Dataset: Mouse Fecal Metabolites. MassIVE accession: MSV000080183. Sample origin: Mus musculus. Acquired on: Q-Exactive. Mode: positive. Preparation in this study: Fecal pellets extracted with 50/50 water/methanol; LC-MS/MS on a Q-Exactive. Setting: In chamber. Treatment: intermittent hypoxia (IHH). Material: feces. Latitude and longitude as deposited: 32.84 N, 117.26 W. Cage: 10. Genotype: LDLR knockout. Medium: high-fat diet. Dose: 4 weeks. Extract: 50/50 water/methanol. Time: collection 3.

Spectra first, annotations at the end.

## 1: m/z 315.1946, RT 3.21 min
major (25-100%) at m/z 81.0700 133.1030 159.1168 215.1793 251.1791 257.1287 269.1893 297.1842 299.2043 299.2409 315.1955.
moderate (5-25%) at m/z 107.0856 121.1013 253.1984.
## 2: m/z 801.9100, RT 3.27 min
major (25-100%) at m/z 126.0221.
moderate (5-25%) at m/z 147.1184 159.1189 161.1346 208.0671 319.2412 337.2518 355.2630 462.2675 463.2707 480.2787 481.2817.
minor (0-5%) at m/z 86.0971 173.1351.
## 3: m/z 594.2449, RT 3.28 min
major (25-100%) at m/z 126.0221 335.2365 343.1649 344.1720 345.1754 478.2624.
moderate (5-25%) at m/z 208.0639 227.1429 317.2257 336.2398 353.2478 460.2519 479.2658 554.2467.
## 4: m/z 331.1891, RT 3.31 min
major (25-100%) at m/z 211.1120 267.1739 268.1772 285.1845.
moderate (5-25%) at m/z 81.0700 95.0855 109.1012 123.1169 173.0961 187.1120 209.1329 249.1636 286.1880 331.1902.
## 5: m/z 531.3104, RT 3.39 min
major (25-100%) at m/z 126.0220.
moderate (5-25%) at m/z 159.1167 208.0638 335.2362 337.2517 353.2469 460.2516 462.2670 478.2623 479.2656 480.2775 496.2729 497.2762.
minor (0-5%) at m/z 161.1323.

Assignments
1 (315.1946): Composition C20H27O3+; not identified further.
Fragment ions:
315.1955 C20H27O3+ precursor
297.1842 C20H25O2+
269.1893 C19H25O+
251.1791 C19H23+
215.1793 C16H23+
159.1168 C12H15+
121.1013 C9H13+
107.0856 C8H11+
81.0700 C6H9+
2 (801.9100): No annotation.
3 (594.2449): Composition C26H44NO10S2+; not identified further. Estimated probability 1.00.
Fragment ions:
353.2478 C24H33O2+
335.2365 C24H31O+
317.2257 C24H29+
227.1429 C16H19O+
208.0639 C7H14NO4S+
126.0221 C2H8NO3S+
Candidates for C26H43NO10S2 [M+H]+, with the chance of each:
CC(CCC(=O)NCCS(=O)(=O)O)C1CCC2C3C(O)C=C4CC(OS(=O)(=O)O)CCC4(C)C3CC(O)C12C 0.30
not listed 0.70
4 (331.1891): Composition C20H27O4+; not identified further.
Fragment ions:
331.1902 C20H27O4+ precursor
285.1845 C19H25O2+
267.1739 C19H23O+
249.1636 C19H21+
211.1120 C15H15O+
209.1329 C16H17+
187.1120 C13H15O+
173.0961 C12H13O+
123.1169 C9H15+
109.1012 C8H13+
95.0855 C7H11+
81.0700 C6H9+
5 (531.3104): Ion C26H47N2O7S+, likely [M+NH4]+ of C26H43NO7S; structure open. Estimated probability 0.92.
Fragment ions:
496.2729 C26H42NO6S+
478.2623 C26H40NO5S+
460.2516 C26H38NO4S+
208.0638 C7H14NO4S+
161.1323 C12H17+
159.1167 C12H15+
126.0220 C2H8NO3S+
Candidates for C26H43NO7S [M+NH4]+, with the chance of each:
CC(CCC(=O)NCCS(=O)(=O)O)C1CCC2C3C(=O)C(O)C4CC(O)CCC4(C)C3CCC12C (in silico) 0.14
7-oxo-taurodeoxycholate, CC(CCC(=O)NCCS(=O)(=O)O)C1CCC2C3C(=O)CC4CC(O)CCC4(C)C3CC(O)C12C 0.14
not listed 0.72
